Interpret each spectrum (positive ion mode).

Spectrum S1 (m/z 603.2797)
81.0698=6 = C6H9+ | 89.0596=16 = C4H9O2+ | 99.0803=12 = C6H11O+ | 133.0859=6 = C6H13O3+ | 149.0231=100 = C8H5O3+ | 167.0334=9 = C8H7O4+ | 217.0856=24 = C13H13O3+ | 235.0961=26 = C13H15O4+ | 247.0962=5 = C14H15O4+ | 253.1065=22 = C13H17O5+ | 265.1066=18 = C14H17O5+ | 283.1170=8 = C14H19O6+ | 297.0393=5 = C16H9O6+ | 321.1686=16 = C18H25O5+ | 351.1797=15 = C19H27O6+ | 383.1115=17 = C21H19O7+ | 401.1221=18 = C21H21O8+ | 469.1851=10 = C26H29O8+ | 481.1828=4 | 499.1946=7 = C27H31O9+ | 585.2680=37 = C32H41O10+
Interpretation: Ion C32H43O11+, likely [M+H]+ of C32H42O11; structure open. Confidence 0.94. RT 5.5 min.

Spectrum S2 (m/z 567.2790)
83.0491=5 = C5H7O+ | 101.0596=17 = C5H9O2+ | 111.0439=26 = C6H7O2+ | 129.0544=19 = C6H9O3+ | 147.0649=8 = C6H11O4+ | 149.0231=58 = C8H5O3+ | 167.0336=13 = C8H7O4+ | 179.1065=4 = C11H15O2+ | 215.1273=8 = C11H19O4+ | 217.0856=13 = C13H13O3+ | 235.0961=100 = C13H15O4+ | 249.0755=22 = C13H13O5+ | 253.1067=16 = C13H17O5+ | 267.0858=4 = C13H15O6+ | 289.1429=4 = C17H21O4+ | 321.1690=17 = C18H25O5+ | 335.1482=34 = C18H23O6+ | 449.2161=28 = C24H33O8+ | 549.2682=21 = C29H41O10+
Interpretation: Ion formula probably C29H43O11+. Confidence 0.78. RT 5.6 min.

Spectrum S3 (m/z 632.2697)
111.0438=8 = C6H7O2+ | 149.0231=100 = C8H5O3+ | 167.0334=5 = C8H7O4+ | 199.0749=5 = C13H11O2+ | 215.1276=13 = C11H19O4+ | 217.0855=24 = C13H13O3+ | 235.0960=89 = C13H15O4+ | 253.1056=5 | 383.1117=23 = C21H19O7+ | 401.1220=19 = C21H21O8+ | 469.1848=82 = C26H29O8+ | 597.2318=13 = C32H37O11+
Interpretation: Ion C32H42NO12+, likely [M+NH4]+ of C32H38O12; structure open. Confidence 0.96. RT 5.7 min.

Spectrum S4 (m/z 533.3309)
83.0491=12 = C5H7O+ | 101.0595=40 = C5H9O2+ | 111.0439=87 = C6H7O2+ | 129.0543=63 = C6H9O3+ | 147.0649=22 = C6H11O4+ | 179.1063=11 = C11H15O2+ | 197.1168=14 = C11H17O3+ | 215.1275=100 = C11H19O4+ | 283.1899=7 = C16H27O4+ | 301.2004=55 = C16H29O5+ | 429.2475=60 = C22H37O8+ | 515.3204=33 = C27H47O9+
Interpretation: Ion C27H49O10+, likely [M+H]+ of C27H48O10; structure open. Confidence 0.96. RT 5.4 min.

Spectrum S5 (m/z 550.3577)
83.0492=11 = C5H7O+ | 101.0596=40 = C5H9O2+ | 111.0439=90 = C6H7O2+ | 129.0543=68 = C6H9O3+ | 147.0649=17 = C6H11O4+ | 179.1062=10 = C11H15O2+ | 197.1168=14 = C11H17O3+ | 215.1275=100 = C11H19O4+ | 283.1900=6 = C16H27O4+ | 301.2004=62 = C16H29O5+ | 429.2475=63 | 515.3203=51 = C27H47O9+
Interpretation: Ion C27H52NO10+, likely [M+NH4]+ of C27H48O10; structure open. Confidence 0.94. RT 5.4 min.

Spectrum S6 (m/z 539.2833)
83.0491=11 = C5H7O+ | 101.0595=37 = C5H9O2+ | 111.0439=55 = C6H7O2+ | 121.0644=7 = C8H9O+ | 125.0958=5 = C8H13O+ | 129.0543=39 = C6H9O3+ | 137.0961=12 = C9H13O+ | 147.0650=19 = C6H11O4+ | 149.0231=100 = C8H5O3+ | 165.0909=27 = C10H13O2+ | 167.0338=13 = C8H7O4+ | 179.1062=8 = C11H15O2+ | 197.1169=7 = C11H17O3+ | 203.0697=68 = C12H11O3+ | 215.1273=25 = C11H19O4+ | 217.0849=9 = C13H13O3+ | 221.0804=33 = C12H13O4+ | 235.0962=93 = C13H15O4+ | 253.1064=10 = C13H17O5+ | 289.1430=95 = C17H21O4+ | 301.2014=8 = C16H29O5+ | 307.1535=41 = C17H23O5+ | 321.1696=14 = C18H25O5+ | 417.1885=9 | 449.2159=35 = C24H33O8+ | 503.2633=7 = C28H39O8+ | 521.2740=18 = C28H41O9+ | 539.2813=100 = precursor
Interpretation: Ion formula probably C28H43O10+. Another ion of the same compound would help confirm this. Confidence 0.77. RT 5.5 min.

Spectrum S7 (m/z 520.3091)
83.0492=18 = C5H7O+ | 101.0596=30 = C5H9O2+ | 111.0439=100 = C6H7O2+ | 129.0544=56 = C6H9O3+ | 139.0751=23 = C8H11O2+ | 147.0650=21 = C6H11O4+ | 167.0700=25 = C9H11O3+ | 179.1062=10 = C11H15O2+ | 185.0801=5 = C9H13O4+ | 197.1168=14 = C11H17O3+ | 203.0904=4 = C9H15O5+ | 215.1275=84 = C11H19O4+ | 271.1536=82 = C14H23O5+ | 283.1888=4 | 285.1691=8 = C15H25O5+ | 301.2007=32 = C16H29O5+ | 429.2478=66 = C22H37O8+ | 485.2729=17 = C25H41O9+
Interpretation: Ion C25H46NO10+, likely [M+NH4]+ of C25H42O10; structure open. Confidence 0.99. RT 5.2 min.

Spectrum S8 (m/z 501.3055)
81.0699=7 = C6H9+ | 83.0491=19 = C5H7O+ | 95.0489=5 = C6H7O+ | 95.0853=5 = C7H11+ | 101.0595=45 = C5H9O2+ | 109.1014=8 = C8H13+ | 111.0438=96 = C6H7O2+ | 121.0647=8 = C8H9O+ | 129.0544=59 = C6H9O3+ | 133.1006=8 = C10H13+ | 135.0801=8 = C9H11O+ | 137.0957=16 = C9H13O+ | 147.0648=31 = C6H11O4+ | 151.1112=8 = C10H15O+ | 165.0906=24 = C10H13O2+ | 167.1065=8 = C10H15O2+ | 179.1065=8 = C11H15O2+ | 183.1012=21 = C10H15O3+ | 195.1010=11 = C11H15O3+ | 196.1045=7 | 197.1165=11 = C11H17O3+ | 215.1273=100 = C11H19O4+ | 251.1637=6 = C15H23O3+ | 269.1743=42 = C15H25O4+ | 296.1937=8 | 301.2004=16 = C16H29O5+ | 429.2474=59 = C22H37O8+ | 483.2981=8
Interpretation: The ion is C26H45O9+. Confidence 0.93. RT 5.1 min.

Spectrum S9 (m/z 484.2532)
101.0594=11 = C5H9O2+ | 111.0439=20 = C6H7O2+ | 129.0545=10 = C6H9O3+ | 149.0231=66 = C8H5O3+ | 167.0334=39 = C8H7O4+ | 215.1275=17 = C11H19O4+ | 217.0857=19 = C13H13O3+ | 235.0960=100 = C13H15O4+ | 253.1066=34 = C13H17O5+ | 303.1590=7 = C18H23O4+ | 321.1690=46 = C18H25O5+ | 449.2159=95 = C24H33O8+
Interpretation: Ion C24H38NO9+, likely [M+NH4]+ of C24H34O9; structure open. Likely class: Carboxylic acids and derivatives. Confidence 0.96. RT 5.1 min.

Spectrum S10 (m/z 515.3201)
83.0491=17 = C5H7O+ | 101.0595=41 = C5H9O2+ | 111.0438=100 = C6H7O2+ | 129.0543=64 = C6H9O3+ | 133.1009=4 = C10H13+ | 147.0649=20 = C6H11O4+ | 151.1115=5 = C10H15O+ | 179.1063=14 = C11H15O2+ | 197.1168=15 = C11H17O3+ | 215.1275=96 = C11H19O4+ | 283.1898=13 = C16H27O4+ | 301.2004=9 = C16H29O5+ | 429.2474=35 = C22H37O8+ | 515.3202=39 = precursor
Interpretation: The ion is C27H47O9+. Another ion of the same compound would help confirm this. Confidence 0.92. RT 5.4 min.

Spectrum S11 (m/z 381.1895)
129.0907=100 = C7H13O2+ | 149.0231=78 = C8H5O3+ | 167.0336=13 = C8H7O4+ | 217.0855=12 = C13H13O3+ | 235.0960=27 = C13H15O4+ | 253.1064=41 = C13H17O5+ | 295.1167=23 = C15H19O6+ | 321.1690=29 = C18H25O5+ | 363.1787=5 = C20H27O6+
Interpretation: Ion C20H29O7+, likely [M+H]+ of C20H28O7; structure open. Likely class: Benzene and substituted derivatives. Confidence 0.81. RT 5.4 min.

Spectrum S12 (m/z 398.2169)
81.0698=11 = C6H9+ | 93.0697=8 = C7H9+ | 99.0439=7 = C5H7O2+ | 107.0851=6 = C8H11+ | 119.0854=6 = C9H11+ | 121.1001=5 = C9H13+ | 121.8932=5 | 123.0799=7 = C8H11O+ | 129.0907=100 = C7H13O2+ | 149.0228=31 = C8H5O3+ | 149.1315=5 = C11H17+ | 152.0175=4 | 167.0337=7 = C8H7O4+ | 217.0851=7 = C13H13O3+ | 235.0965=24 = C13H15O4+ | 236.0746=5 | 253.1063=31 = C13H17O5+ | 295.1175=20 = C15H19O6+ | 321.1699=31 = C18H25O5+ | 363.1792=7 = C20H27O6+
Interpretation: Ion C20H32NO7+, likely [M+NH4]+ of C20H28O7; structure open. Likely class: Benzene and substituted derivatives. Confidence 0.98. RT 5.4 min.

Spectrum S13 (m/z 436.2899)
83.0491=8 = C5H7O+ | 101.0596=31 = C5H9O2+ | 111.0439=35 = C6H7O2+ | 119.0699=12 = C5H11O3+ | 129.0544=28 = C6H9O3+ | 147.0650=14 = C6H11O4+ | 187.1325=100 = C10H19O3+ | 197.1163=9 = C11H17O3+ | 215.1279=21 = C11H19O4+ | 301.2006=98 = C16H29O5+ | 401.2527=21 = C21H37O7+ | 418.2792=4 = C21H40NO7+
Interpretation: The ion is C21H42NO8+. Likely class: Fatty Acyls. Confidence 1.00. RT 5.2 min.

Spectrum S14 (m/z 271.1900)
81.0700=8 = C6H9+ | 83.0491=19 = C5H7O+ | 95.0854=12 = C7H11+ | 101.0596=52 = C5H9O2+ | 111.0439=100 = C6H7O2+ | 123.0803=18 = C8H11O+ | 129.0544=68 = C6H9O3+ | 147.0649=19 = C6H11O4+ | 151.0751=9 | 169.1219=11 = C10H17O2+ | 185.1169=15 = C10H17O3+ | 197.1167=6 = C11H17O3+ | 254.1123=5 | 271.1899=93 = precursor
Interpretation: The ion is C15H27O4+. Confidence 1.00. RT 5.6 min.

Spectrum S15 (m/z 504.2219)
149.0231=100 = C8H5O3+ | 167.0337=7 = C8H7O4+ | 217.0855=19 = C13H13O3+ | 235.0961=63 = C13H15O4+ | 253.1067=17 = C13H17O5+ | 321.1691=23 = C18H25O5+ | 383.1123=21 | 401.1216=20 = C21H21O8+ | 469.1846=30 = C26H29O8+
Interpretation: Ion C26H34NO9+, likely [M+NH4]+ of C26H30O9; structure open. Confidence 0.99. RT 5.4 min.

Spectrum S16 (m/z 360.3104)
81.0699=4 = C6H9+ | 86.0600=52 = C4H8NO+ | 95.0853=10 = C7H11+ | 104.0704=83 = C4H10NO2+ | 123.0801=3 | 306.2780=3 | 324.2881=8 = C20H38NO2+ | 342.2982=19 | 360.3100=100 = precursor
Interpretation: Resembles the [M+H]+ spectrum of 3-hydroxyhexadecanoyl GABA (CCCCCCCCCCCCCC(O)CC(=O)NCCCC(=O)O, m/z 358.2952); the precursor differs by +H2. Ion C20H42NO4+, neutral C20H41NO4. The link is tentative. RT 5.2 min.

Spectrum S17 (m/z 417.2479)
83.0491=12 = C5H7O+ | 101.0596=48 = C5H9O2+ | 111.0439=92 = C6H7O2+ | 129.0543=78 = C6H9O3+ | 147.0649=23 = C6H11O4+ | 185.1168=25 = C10H17O3+ | 203.1270=4 = C10H19O4+ | 215.1275=74 = C11H19O4+ | 271.1898=100 = C15H27O4+
Interpretation: Ion C21H37O8+, likely [M+H]+ of C21H36O8; structure open. Confidence 0.87. RT 5.6 min.

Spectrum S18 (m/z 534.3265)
83.0491=13 = C5H7O+ | 101.0596=26 = C5H9O2+ | 111.0438=97 = C6H7O2+ | 129.0543=72 = C6H9O3+ | 133.1007=4 = C10H13+ | 147.0650=21 = C6H11O4+ | 153.0909=20 = C9H13O2+ | 179.1065=11 = C11H15O2+ | 181.0857=22 = C10H13O3+ | 197.1171=14 = C11H17O3+ | 215.1274=100 = C11H19O4+ | 217.1059=5 = C10H17O5+ | 283.1892=7 = C16H27O4+ | 285.1692=80 = C15H25O5+ | 301.2003=27 = C16H29O5+ | 429.2470=95 = C22H37O8+ | 499.2872=19
Interpretation: Ion C26H48NO10+, likely [M+NH4]+ of C26H44O10; structure open. Confidence 0.98. RT 5.5 min.

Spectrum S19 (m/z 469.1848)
149.0231=100 = C8H5O3+ | 199.0751=5 = C13H11O2+ | 217.0857=41 = C13H13O3+ | 235.0961=22 = C13H15O4+ | 297.0388=12 = C16H9O6+ | 383.1106=5 = C21H19O7+ | 401.1224=34 = C21H21O8+ | 469.1844=29 = precursor
Interpretation: Ion formula probably C26H29O8+. Confidence 0.58. Possibly an in-source product of S15. RT 5.4 min.

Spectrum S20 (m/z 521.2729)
83.0491=10 = C5H7O+ | 101.0595=23 = C5H9O2+ | 111.0438=46 = C6H7O2+ | 121.0645=9 = C8H9O+ | 129.0543=27 = C6H9O3+ | 137.0958=12 = C9H13O+ | 147.0649=13 = C6H11O4+ | 149.0231=100 = C8H5O3+ | 165.0907=25 = C10H13O2+ | 167.0336=17 = C8H7O4+ | 179.1062=6 = C11H15O2+ | 183.1013=5 = C10H15O3+ | 203.0697=56 = C12H11O3+ | 215.1274=13 = C11H19O4+ | 217.0855=19 = C13H13O3+ | 221.0804=8 = C12H13O4+ | 235.0961=97 = C13H15O4+ | 253.1065=19 = C13H17O5+ | 289.1428=59 = C17H21O4+ | 301.2003=4 = C16H29O5+ | 303.1581=7 = C18H23O4+ | 321.1689=16 = C18H25O5+ | 449.2160=37 = C24H33O8+ | 503.2603=5 | 521.2682=6 = precursor
Interpretation: Level 4: C28H41O9+. RT 5.5 min.

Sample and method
Study organism: Homo sapiens
Mass spectrometer: Q Exactive
This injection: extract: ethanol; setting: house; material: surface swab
Data set: Homechem LCMS data
